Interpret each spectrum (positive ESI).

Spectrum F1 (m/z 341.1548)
72.0443 ... 79.9 = C3H6NO+
96.0442 ... 27.9 = C5H6NO+
98.0597 ... 7.9 = C5H8NO+
126.0544 ... 28.3 = C6H8NO2+
144.0648 ... 15.1 = C6H10NO3+
162.0759 ... 100.0 = C6H12NO4+
180.0866 ... 16.3 = C6H14NO5+
203.1025 ... 4.4 = C8H15N2O4+
306.1185 ... 4.6 = C12H20NO8+
C12H25N2O9+; most likely C12H24N2O9 as [M+H]+. No structure assigned. Class: Organooxygen compounds. (p = 0.99). tR 0.9 min.
Possible structures for C12H24N2O9 [M+H]+ (probability): Glycan Chitobiose, NC1C(OC2C(CO)OC(O)C(N)C2O)OC(CO)C(O)C1O (0.30); beta-GlcpN-(1->3)-GlcpN, NC1C(OC2C(N)C(O)OC(CO)C2O)OC(CO)C(O)C1O (0.08); lactosediamine, NC(C=O)C(O)C(OC1OC(CO)C(O)C(O)C1N)C(O)CO (0.06); NC1C(OC2OC(CO)C(O)C(O)C2N)OC(CO)C(O)C1O (0.04); NC1C(OC2C(O)CC(N)(O)OC2CO)OC(CO)C(O)C1O (0.04); something else (0.48)

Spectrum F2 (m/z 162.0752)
43.0159 ... 6.9
44.0489 ... 82.1 = C2H6N+
56.0490 ... 6.7 = C3H6N+
60.0450 ... 8.7 = C2H6NO+
69.0338 ... 11.0 = C4H5O+
70.0632 ... 7.0
72.0447 ... 100.0 = C3H6NO+
85.0289 ... 8.3 = C4H5O2+
96.0440 ... 23.0 = C5H6NO+
108.0453 ... 6.3
The ion is C6H12NO4+. Possibly formed in the source. (p = 0.98). tR 0.9 min.

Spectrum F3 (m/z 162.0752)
42.0334 ... 7.5 = C2H4N+
43.0158 ... 6.3
44.0491 ... 100.0 = C2H6N+
45.0337 ... 11.0 = C2H5O+
53.0379 ... 8.6 = C4H5+
56.0490 ... 4.1 = C3H6N+
58.0362 ... 10.6
72.0442 ... 5.9 = C3H6NO+
98.9616 ... 4.7
The ion is C6H12NO4+. Class: Carboxylic acids and derivatives. Possibly formed in the source. (p = 1.00). tR 1.0 min.

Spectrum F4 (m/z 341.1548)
72.0446 ... 9.7
96.0443 ... 6.2
126.0550 ... 4.2 = C6H8NO2+
144.0659 ... 5.5 = C6H10NO3+
162.0760 ... 100.0 = C6H12NO4+
180.0870 ... 77.3 = C6H14NO5+
306.1180 ... 10.1 = C12H20NO8+
323.1444 ... 17.0 = C12H23N2O8+
324.1295 ... 7.4 = C12H22NO9+
341.1558 ... 59.5 = C12H25N2O9+ (precursor)
Putatively Glycan Chitobiose (C12H24N2O9, [M+H]+): NC1C(OC2C(CO)OC(O)C(N)C2O)OC(CO)C(O)C1O No standard was run, so an isomer is possible. (Organic oxygen compounds / Organooxygen compounds). tR 1.0 min.

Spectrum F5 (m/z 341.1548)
72.0445 ... 54.7 = C3H6NO+
96.0445 ... 18.5 = C5H6NO+
126.0554 ... 27.8 = C6H8NO2+
144.0648 ... 15.3 = C6H10NO3+
162.0761 ... 100.0 = C6H12NO4+
180.0866 ... 10.5 = C6H14NO5+
306.1177 ... 4.3 = C12H20NO8+
C12H25N2O9+; most likely C12H24N2O9 as [M+H]+. No structure assigned. Class: Organooxygen compounds. (p = 1.00). tR 1.0 min.
Possible structures for C12H24N2O9 [M+H]+ (probability): Glycan Chitobiose, NC1C(OC2C(CO)OC(O)C(N)C2O)OC(CO)C(O)C1O (0.30); beta-GlcpN-(1->3)-GlcpN, NC1C(OC2C(N)C(O)OC(CO)C2O)OC(CO)C(O)C1O (0.08); lactosediamine, NC(C=O)C(O)C(OC1OC(CO)C(O)C(O)C1N)C(O)CO (0.06); NC1C(OC2OC(CO)C(O)C(O)C2N)OC(CO)C(O)C1O (0.04); NC1C(OC2C(O)CC(N)(O)OC2CO)OC(CO)C(O)C1O (0.04); something else (0.48)

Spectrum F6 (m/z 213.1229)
53.0383 ... 17.2 = C4H5+
54.0342 ... 17.2 = C3H4N+
68.0492 ... 35.2 = C4H6N+
94.0525 ... 100.0 = C5H6N2+•
95.0604 ... 49.0 = C5H7N2+
107.0599 ... 44.8 = C6H7N2+
108.0678 ... 40.4 = C6H8N2+•
122.0828 ... 31.8 = C7H10N2+•
123.0922 ... 68.1 = C7H11N2+
147.0886 ... 18.5
The ion is C10H17N2O3+. (p = 0.99). tR 1.1 min.

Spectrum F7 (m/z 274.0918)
97.0290 ... 37.1 = C5H5O2+
127.0385 ... 5.0 = C6H7O3+
130.0497 ... 91.2 = C5H8NO3+
142.0505 ... 13.9 = C6H8NO3+
192.0662 ... 10.4 = C10H10NO3+
226.0707 ... 30.7 = C10H12NO5+
238.0709 ... 100.0 = C11H12NO5+
256.0817 ... 50.7 = C11H14NO6+
256.1294 ... 13.0
274.0916 ... 24.4 = C11H16NO7+ (precursor)
The ion is C11H16NO7+. Class: Carboxylic acids and derivatives. (p = 0.99). tR 1.1 min.
Possible structures for C11H17NO8 [M+H-H2O]+ (probability): N-Fructosyl pyroglutamate, O=C(O)C1CCC(=O)N1CC1(O)OC(CO)C(O)C1O (0.12); O=C(O)C1CCC(=O)N1CC1(O)OCC(O)C(O)C1O (0.07); O=C(CN1C(=O)CCC1C(=O)O)C(O)C(O)C(O)CO (0.04); something else (0.77)

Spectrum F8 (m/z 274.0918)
84.0442 ... 27.8 = C4H6NO+
97.0289 ... 100.0 = C5H5O2+
109.0286 ... 20.6 = C6H5O2+
114.0550 ... 16.2 = C5H8NO2+
130.0498 ... 87.2 = C5H8NO3+
142.0506 ... 17.8 = C6H8NO3+
164.0712 ... 14.6 = C9H10NO2+
192.0658 ... 26.5 = C10H10NO3+
238.0705 ... 26.5 = C11H12NO5+
256.1289 ... 21.3
The ion is C11H16NO7+. Class: Carboxylic acids and derivatives. (p = 0.99). tR 1.1 min.
Possible structures for C11H17NO8 [M+H-H2O]+ (probability): N-Fructosyl pyroglutamate, O=C(O)C1CCC(=O)N1CC1(O)OC(CO)C(O)C1O (0.12); O=C(O)C1CCC(=O)N1CC1(O)OCC(O)C(O)C1O (0.07); O=C(CN1C(=O)CCC1C(=O)O)C(O)C(O)C(O)CO (0.04); something else (0.77)

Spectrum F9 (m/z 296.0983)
53.0381 ... 9.0 = C4H5+
61.0279 ... 9.7 = C2H5O2+
69.0330 ... 15.8 = C4H5O+
84.0808 ... 12.1 = C5H10N+
97.0285 ... 18.9 = C5H5O2+
110.0347 ... 23.1 = C4H4N3O+
135.0296 ... 97.1 = C5H3N4O+
152.0570 ... 100.0 = C5H6N5O+
188.0566 ... 13.4 = C8H6N5O+
202.0719 ... 11.2
C11H14N5O5+; most likely C11H13N5O5 as [M+H]+. No structure assigned. (p = 0.90). tR 1.2 min.

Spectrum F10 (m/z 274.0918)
84.0441 ... 29.2 = C4H6NO+
97.0284 ... 100.0 = C5H5O2+
109.0286 ... 17.1 = C6H5O2+
114.0549 ... 23.0 = C5H8NO2+
130.0497 ... 97.9 = C5H8NO3+
142.0497 ... 12.1 = C6H8NO3+
154.0499 ... 10.5 = C7H8NO3+
164.0703 ... 14.2 = C9H10NO2+
192.0658 ... 33.7 = C10H10NO3+
238.0700 ... 30.8 = C11H12NO5+
The ion is C11H16NO7+. Class: Carboxylic acids and derivatives. (p = 0.99). tR 1.2 min.
Possible structures for C11H17NO8 [M+H-H2O]+ (probability): N-Fructosyl pyroglutamate, O=C(O)C1CCC(=O)N1CC1(O)OC(CO)C(O)C1O (0.12); O=C(O)C1CCC(=O)N1CC1(O)OCC(O)C(O)C1O (0.07); O=C(CN1C(=O)CCC1C(=O)O)C(O)C(O)C(O)CO (0.04); something else (0.77)

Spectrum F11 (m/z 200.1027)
44.0488 ... 10.2 = C2H6N+
87.0435 ... 7.7 = C4H7O2+
114.0662 ... 6.6 = C4H8N3O+
154.0975 ... 42.3 = C7H12N3O+
182.0925 ... 46.5 = C8H12N3O2+
200.1032 ... 100.0 = C8H14N3O3+ (precursor)
C8H14N3O3+; most likely C8H13N3O3 as [M+H]+. No structure assigned. Class: Carboxylic acids and derivatives. (p = 0.97). tR 1.2 min.
Possible structures for C8H13N3O3 [M+H]+ (probability): 4-(2-imino-3-methyl-5-oxoimidazolidin-1-yl)butanoic acid, CN1CC(=O)N(CCCC(=O)O)C1=N (0.20); CN1CC(=O)NC1=NCCCC(=O)O (in silico) (0.03); something else (0.77)

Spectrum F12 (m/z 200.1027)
43.0175 ... 17.1 = C2H3O+
44.0488 ... 100.0 = C2H6N+
45.0333 ... 7.3 = C2H5O+
86.0595 ... 8.2 = C4H8NO+
86.0709 ... 6.7 = C3H8N3+
87.0434 ... 50.8 = C4H7O2+
111.0552 ... 12.3 = C5H7N2O+
137.0702 ... 14.8 = C7H9N2O+
154.0975 ... 56.7 = C7H12N3O+
182.0930 ... 14.4 = C8H12N3O2+
Ion formula probably C8H14N3O3+. (p = 0.84). tR 1.2 min.

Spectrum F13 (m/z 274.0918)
97.0287 ... 36.2 = C5H5O2+
127.0387 ... 6.5 = C6H7O3+
130.0495 ... 80.8 = C5H8NO3+
142.0503 ... 11.1 = C6H8NO3+
192.0656 ... 11.0 = C10H10NO3+
226.0708 ... 37.7 = C10H12NO5+
238.0711 ... 100.0 = C11H12NO5+
256.0812 ... 41.5 = C11H14NO6+
256.1292 ... 4.5
274.0917 ... 20.3 = C11H16NO7+ (precursor)
The ion is C11H16NO7+. Class: Carboxylic acids and derivatives. (p = 0.99). tR 1.2 min.
Possible structures for C11H17NO8 [M+H-H2O]+ (probability): N-Fructosyl pyroglutamate, O=C(O)C1CCC(=O)N1CC1(O)OC(CO)C(O)C1O (0.12); O=C(O)C1CCC(=O)N1CC1(O)OCC(O)C(O)C1O (0.07); O=C(CN1C(=O)CCC1C(=O)O)C(O)C(O)C(O)CO (0.04); something else (0.77)

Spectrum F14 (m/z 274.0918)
84.0443 ... 22.8 = C4H6NO+
97.0287 ... 91.1 = C5H5O2+
109.0285 ... 17.7 = C6H5O2+
114.0549 ... 15.7 = C5H8NO2+
130.0496 ... 100.0 = C5H8NO3+
142.0501 ... 15.8 = C6H8NO3+
154.0501 ... 13.1 = C7H8NO3+
164.0705 ... 14.1 = C9H10NO2+
192.0658 ... 27.9 = C10H10NO3+
238.0711 ... 22.3 = C11H12NO5+
The ion is C11H16NO7+. Class: Carboxylic acids and derivatives. (p = 0.99). tR 1.2 min.
Possible structures for C11H17NO8 [M+H-H2O]+ (probability): N-Fructosyl pyroglutamate, O=C(O)C1CCC(=O)N1CC1(O)OC(CO)C(O)C1O (0.12); O=C(O)C1CCC(=O)N1CC1(O)OCC(O)C(O)C1O (0.07); O=C(CN1C(=O)CCC1C(=O)O)C(O)C(O)C(O)CO (0.04); something else (0.77)

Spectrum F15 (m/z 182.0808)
43.0176 ... 13.9 = C2H3O+
87.0442 ... 78.5 = C4H7O2+
94.0658 ... 3.6 = C6H8N+
96.0439 ... 90.1 = C5H6NO+
136.0753 ... 15.3 = C8H10NO+
154.0917 ... 5.6
164.0698 ... 25.1 = C9H10NO2+
182.0817 ... 100.0 = C9H12NO3+ (precursor)
C9H12NO3+; most likely C9H11NO3 as [M+H]+. No structure assigned. (p = 0.88). tR 1.2 min.

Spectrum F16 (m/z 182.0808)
43.0177 ... 32.1 = C2H3O+
44.0497 ... 7.0 = C2H6N+
45.0334 ... 36.4 = C2H5O+
73.0629 ... 4.2
87.0434 ... 100.0 = C4H7O2+
94.0659 ... 5.4 = C6H8N+
96.0442 ... 78.0 = C5H6NO+
122.0597 ... 17.5 = C7H8NO+
136.0762 ... 12.1 = C8H10NO+
182.0796 ... 9.9 = C9H12NO3+ (precursor)
C9H12NO3+; most likely C9H12NO3 as [M]+. No structure assigned. (p = 0.82). tR 1.2 min.
Possible structures for C9H12NO3 [M]+ (probability): O=C(O)CCC[n+]1cccc(O)c1 (in silico) (0.20); something else (0.80)

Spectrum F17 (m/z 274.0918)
84.0442 ... 23.7 = C4H6NO+
97.0285 ... 96.8 = C5H5O2+
109.0284 ... 12.6 = C6H5O2+
114.0548 ... 29.3 = C5H8NO2+
130.0498 ... 100.0 = C5H8NO3+
142.0502 ... 14.6 = C6H8NO3+
154.0506 ... 12.0 = C7H8NO3+
164.0703 ... 14.8 = C9H10NO2+
192.0656 ... 26.7 = C10H10NO3+
238.0704 ... 24.6 = C11H12NO5+
The ion is C11H16NO7+. Class: Carboxylic acids and derivatives. (p = 0.99). tR 1.2 min.
Possible structures for C11H17NO8 [M+H-H2O]+ (probability): N-Fructosyl pyroglutamate, O=C(O)C1CCC(=O)N1CC1(O)OC(CO)C(O)C1O (0.12); O=C(O)C1CCC(=O)N1CC1(O)OCC(O)C(O)C1O (0.07); O=C(CN1C(=O)CCC1C(=O)O)C(O)C(O)C(O)CO (0.04); something else (0.77)

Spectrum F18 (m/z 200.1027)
44.0492 ... 7.7 = C2H6N+
87.0429 ... 3.0 = C4H7O2+
94.0651 ... 4.9 = C6H8N+
114.0656 ... 5.5 = C4H8N3O+
127.0817 ... 2.4
136.0751 ... 2.3
154.0980 ... 24.8 = C7H12N3O+
177.1181 ... 3.5
182.0927 ... 47.7 = C8H12N3O2+
200.1026 ... 100.0 = C8H14N3O3+ (precursor)
C8H14N3O3+; most likely C8H13N3O3 as [M+H]+. No structure assigned. Class: Carboxylic acids and derivatives. (p = 0.92). tR 1.2 min.
Possible structures for C8H13N3O3 [M+H]+ (probability): 4-(2-imino-3-methyl-5-oxoimidazolidin-1-yl)butanoic acid, CN1CC(=O)N(CCCC(=O)O)C1=N (0.19); CN1CC(=O)NC1=NCCCC(=O)O (in silico) (0.03); something else (0.78)

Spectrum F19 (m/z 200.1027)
43.0180 ... 31.5 = C2H3O+
44.0491 ... 100.0 = C2H6N+
86.0709 ... 15.7 = C3H8N3+
87.0433 ... 51.9 = C4H7O2+
94.0659 ... 15.6 = C6H8N+
111.0543 ... 20.3 = C5H7N2O+
114.0658 ... 13.6 = C4H8N3O+
137.0700 ... 30.6 = C7H9N2O+
154.0977 ... 64.2 = C7H12N3O+
182.0928 ... 24.3 = C8H12N3O2+
Ion formula probably C8H14N3O3+. (p = 0.84). tR 1.2 min.

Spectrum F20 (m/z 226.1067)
55.0544 ... 2.9 = C4H7+
80.0498 ... 1.5 = C5H6N+
83.0491 ... 2.2 = C5H7O+
85.0287 ... 1.4 = C4H5O2+
97.0272 ... 1.2 = C5H5O2+
101.0598 ... 15.3 = C5H9O2+
108.0438 ... 8.0 = C6H6NO+
126.0551 ... 12.8 = C6H8NO2+
208.0966 ... 28.5 = C11H14NO3+
226.1074 ... 100.0 = C11H16NO4+ (precursor)
C11H16NO4+; most likely C11H15NO4 as [M+H]+. No structure assigned. (p = 0.82). tR 1.2 min.

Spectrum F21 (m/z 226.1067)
53.0381 ... 9.0 = C4H5+
55.0538 ... 100.0 = C4H7+
59.0491 ... 21.0 = C3H7O+
80.0496 ... 31.6 = C5H6N+
83.0490 ... 7.7 = C5H7O+
101.0608 ... 4.7
108.0439 ... 16.3 = C6H6NO+
C11H16NO4+; most likely C11H15NO4 as [M+H]+. No structure assigned. (p = 0.97). tR 1.2 min.

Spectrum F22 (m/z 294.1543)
85.0289 ... 15.4 = C4H5O2+
86.0965 ... 25.0 = C5H12N+
88.0388 ... 100.0 = C3H6NO2+
132.1017 ... 20.0 = C6H14NO2+
144.1015 ... 65.3 = C7H14NO2+
212.1273 ... 17.9 = C11H18NO3+
230.1375 ... 53.8 = C11H20NO4+
248.1482 ... 32.0 = C11H22NO5+
258.1342 ... 33.0 = C12H20NO5+
276.1425 ... 13.4 = C12H22NO6+
C12H24NO7+; most likely C12H23NO7 as [M+H]+. No structure assigned. Class: Carboxylic acids and derivatives. (p = 0.96). tR 1.3 min.

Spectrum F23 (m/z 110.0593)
41.0243 ... 33.0
42.0332 ... 35.8 = C2H4N+
44.0128 ... 19.4 = CH2NO+
53.0379 ... 37.0 = C4H5+
65.0389 ... 47.1 = C5H5+
66.0335 ... 49.4 = C4H4N+
67.0415 ... 49.8
68.0126 ... 19.7 = C3H2NO+
80.0494 ... 97.8 = C5H6N+
94.0290 ... 100.0 = C5H4NO+
The ion is C6H8NO+. Class: Pyridines and derivatives. (p = 1.00). tR 1.3 min.

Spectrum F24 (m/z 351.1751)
86.0963 ... 57.7 = C5H12N+
128.1071 ... 24.5 = C7H14NO+
154.0502 ... 28.4 = C7H8NO3+
164.1071 ... 27.8 = C10H14NO+
189.1225 ... 57.9 = C8H17N2O3+
220.0803 ... 20.2 = C8H14NO6+
230.1403 ... 36.3
267.1338 ... 100.0 = C13H19N2O4+
297.1454 ... 47.8 = C14H21N2O5+
315.1543 ... 42.7 = C14H23N2O6+
C14H27N2O8+; most likely C14H26N2O8 as [M+H]+. No structure assigned. Class: Carboxylic acids and derivatives. (p = 0.96). tR 1.3 min.
Possible structures for C14H26N2O8 [M+H]+ (probability): CC(C)CC(NCC(=O)C(O)C(O)C(O)CO)C(=O)NCC(=O)O (in silico) (0.10); CC(C)CC(NC(C=O)C(O)C(O)C(O)CO)C(=O)NCC(=O)O (in silico) (0.03); something else (0.87)

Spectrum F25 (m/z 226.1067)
55.0546 ... 7.8 = C4H7+
59.0490 ... 1.7 = C3H7O+
83.0493 ... 3.8 = C5H7O+
101.0598 ... 15.1 = C5H9O2+
108.0437 ... 8.5 = C6H6NO+
122.0599 ... 3.1 = C7H8NO+
126.0551 ... 14.8 = C6H8NO2+
136.0725 ... 2.1
208.0972 ... 40.8 = C11H14NO3+
226.1073 ... 100.0 = C11H16NO4+ (precursor)
C11H16NO4+; most likely C11H15NO4 as [M+H]+. No structure assigned. (p = 0.82). tR 1.3 min.

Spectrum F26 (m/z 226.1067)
43.0182 ... 7.6 = C2H3O+
55.0540 ... 79.1 = C4H7+
59.0494 ... 12.5 = C3H7O+
83.0487 ... 34.7 = C5H7O+
101.0599 ... 100.0 = C5H9O2+
108.0448 ... 67.7 = C6H6NO+
122.0597 ... 15.1 = C7H8NO+
126.0551 ... 19.2 = C6H8NO2+
208.0969 ... 55.5 = C11H14NO3+
226.1068 ... 15.3 = C11H16NO4+ (precursor)
C11H16NO4+; most likely C11H15NO4 as [M+H]+. No structure assigned. (p = 0.82). tR 1.3 min.

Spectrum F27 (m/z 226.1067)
41.0379 ... 7.4 = C3H5+
43.0175 ... 12.9 = C2H3O+
53.0381 ... 4.8 = C4H5+
55.0541 ... 100.0 = C4H7+
59.0495 ... 14.3 = C3H7O+
80.0495 ... 36.5 = C5H6N+
108.0434 ... 17.9 = C6H6NO+
122.0614 ... 5.5
C11H16NO4+; most likely C11H15NO4 as [M+H]+. No structure assigned. (p = 0.96). tR 1.3 min.

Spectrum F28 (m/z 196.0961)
43.0176 ... 26.0 = C2H3O+
55.0538 ... 100.0 = C4H7+
59.0492 ... 19.1 = C3H7O+
83.0490 ... 11.2 = C5H7O+
87.0438 ... 44.9 = C4H7O2+
96.0445 ... 75.6 = C5H6NO+
101.0597 ... 15.1 = C5H9O2+
110.0598 ... 61.0 = C6H8NO+
123.0425 ... 9.3
196.0959 ... 15.2 = C10H14NO3+ (precursor)
The ion is C10H14NO3+. (p = 0.99). tR 1.3 min.

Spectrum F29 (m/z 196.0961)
41.0379 ... 10.9 = C3H5+
43.0176 ... 53.6 = C2H3O+
45.0337 ... 41.2 = C2H5O+
55.0544 ... 100.0 = C4H7+
59.0486 ... 6.7 = C3H7O+
68.0500 ... 7.3 = C4H6N+
80.0489 ... 12.8 = C5H6N+
82.0639 ... 7.6 = C5H8N+
96.0443 ... 45.1 = C5H6NO+
110.0600 ... 15.9 = C6H8NO+
The ion is C10H14NO3+. (p = 0.99). tR 1.3 min.

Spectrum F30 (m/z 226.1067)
53.0381 ... 1.8 = C4H5+
55.0543 ... 3.6 = C4H7+
83.0489 ... 2.1 = C5H7O+
101.0600 ... 10.9 = C5H9O2+
108.0445 ... 3.9 = C6H6NO+
126.0552 ... 21.9 = C6H8NO2+
130.0518 ... 1.9
180.1025 ... 1.8 = C10H14NO2+
208.0962 ... 24.9 = C11H14NO3+
226.1073 ... 100.0 = C11H16NO4+ (precursor)
C11H16NO4+; most likely C11H15NO4 as [M+H]+. No structure assigned. (p = 0.81). tR 1.3 min.

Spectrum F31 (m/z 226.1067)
55.0538 ... 100.0 = C4H7+
59.0493 ... 25.5 = C3H7O+
80.0496 ... 16.3 = C5H6N+
83.0490 ... 37.4 = C5H7O+
101.0597 ... 95.3 = C5H9O2+
108.0447 ... 89.9 = C6H6NO+
122.0607 ... 10.6 = C7H8NO+
126.0553 ... 26.6 = C6H8NO2+
208.0963 ... 43.2 = C11H14NO3+
226.1082 ... 15.4 = C11H16NO4+ (precursor)
C11H16NO4+; most likely C11H15NO4 as [M+H]+. No structure assigned. (p = 0.81). tR 1.3 min.

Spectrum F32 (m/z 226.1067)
41.0380 ... 8.9 = C3H5+
43.0182 ... 7.2 = C2H3O+
45.0317 ... 4.5
53.0381 ... 7.7 = C4H5+
55.0540 ... 100.0 = C4H7+
59.0490 ... 26.3 = C3H7O+
67.0541 ... 4.6 = C5H7+
70.0650 ... 5.2 = C4H8N+
80.0496 ... 44.3 = C5H6N+
108.0441 ... 15.9 = C6H6NO+
C11H16NO4+; most likely C11H15NO4 as [M+H]+. No structure assigned. (p = 0.95). tR 1.3 min.

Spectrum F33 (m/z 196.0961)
43.0182 ... 25.9 = C2H3O+
45.0331 ... 16.7 = C2H5O+
55.0548 ... 100.0 = C4H7+
83.0489 ... 18.8 = C5H7O+
87.0446 ... 32.1 = C4H7O2+
96.0444 ... 84.2 = C5H6NO+
101.0599 ... 37.1 = C5H9O2+
110.0598 ... 90.5 = C6H8NO+
134.0916 ... 9.8
196.0947 ... 9.6 = C10H14NO3+ (precursor)
The ion is C10H14NO3+. (p = 0.99). tR 1.3 min.
Possible structures for C10H13NO3 [M+H]+ (probability): 5-(4-oxo-1-pyridinyl)pentanoic acid, O=C(O)CCCCn1ccc(=O)cc1 (0.13); O=C([O-])CCCC[n+]1cccc(O)c1 (in silico) (0.03); something else (0.84)

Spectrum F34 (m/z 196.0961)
41.0382 ... 25.0 = C3H5+
43.0180 ... 32.4 = C2H3O+
45.0325 ... 43.1 = C2H5O+
55.0539 ... 100.0 = C4H7+
59.0492 ... 27.2 = C3H7O+
67.0417 ... 19.0
68.0499 ... 23.8 = C4H6N+
94.0660 ... 14.8 = C6H8N+
96.0442 ... 94.6 = C5H6NO+
110.0595 ... 40.4 = C6H8NO+
The ion is C10H14NO3+. (p = 0.99). tR 1.3 min.

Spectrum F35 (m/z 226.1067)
55.0537 ... 5.7 = C4H7+
83.0488 ... 3.7 = C5H7O+
96.0441 ... 3.0 = C5H6NO+
101.0599 ... 11.1 = C5H9O2+
108.0446 ... 9.8 = C6H6NO+
126.0552 ... 15.5 = C6H8NO2+
143.0575 ... 1.9
180.0609 ... 2.3
208.0972 ... 30.9 = C11H14NO3+
226.1072 ... 100.0 = C11H16NO4+ (precursor)
C11H16NO4+; most likely C11H15NO4 as [M+H]+. No structure assigned. (p = 0.83). tR 1.3 min.

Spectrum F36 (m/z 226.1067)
55.0539 ... 83.7 = C4H7+
59.0485 ... 13.6 = C3H7O+
79.0541 ... 7.1 = C6H7+
83.0491 ... 31.8 = C5H7O+
101.0600 ... 100.0 = C5H9O2+
108.0446 ... 66.1 = C6H6NO+
122.0610 ... 5.6
126.0553 ... 25.0 = C6H8NO2+
208.0966 ... 37.9 = C11H14NO3+
226.1065 ... 11.3 = C11H16NO4+ (precursor)
C11H16NO4+; most likely C11H15NO4 as [M+H]+. No structure assigned. (p = 0.82). tR 1.3 min.

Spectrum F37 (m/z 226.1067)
41.0375 ... 6.8 = C3H5+
43.0180 ... 12.5 = C2H3O+
53.0386 ... 7.4 = C4H5+
55.0542 ... 100.0 = C4H7+
59.0489 ... 43.5 = C3H7O+
80.0496 ... 15.4 = C5H6N+
83.0488 ... 7.2 = C5H7O+
89.0398 ... 5.9
108.0451 ... 16.7 = C6H6NO+
126.0553 ... 5.3 = C6H8NO2+
C11H16NO4+; most likely C11H15NO4 as [M+H]+. No structure assigned. (p = 0.96). tR 1.3 min.

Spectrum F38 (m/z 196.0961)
43.0178 ... 3.9 = C2H3O+
55.0540 ... 11.2 = C4H7+
83.0486 ... 1.8 = C5H7O+
87.0432 ... 10.8 = C4H7O2+
96.0443 ... 39.4 = C5H6NO+
101.0591 ... 15.1 = C5H9O2+
110.0597 ... 24.5 = C6H8NO+
122.0597 ... 3.2 = C7H8NO+
178.0851 ... 2.6 = C10H12NO2+
196.0967 ... 100.0 = C10H14NO3+ (precursor)
The ion is C10H14NO3+. (p = 0.99). tR 1.3 min.
Possible structures for C10H13NO3 [M+H]+ (probability): 5-(4-oxo-1-pyridinyl)pentanoic acid, O=C(O)CCCCn1ccc(=O)cc1 (0.14); O=C([O-])CCCC[n+]1cccc(O)c1 (in silico) (0.03); something else (0.83)

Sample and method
Species: Penicillium atrosanguineum
Instrument: 6545 Q-TOF LC/MS
Preparation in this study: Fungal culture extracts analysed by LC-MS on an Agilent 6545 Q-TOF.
Data set: Phoenicin switch: Penicillium atrosanguineum on various growth media
Tags: Penicillium, atrosanguineum, carbon-sources
Accession: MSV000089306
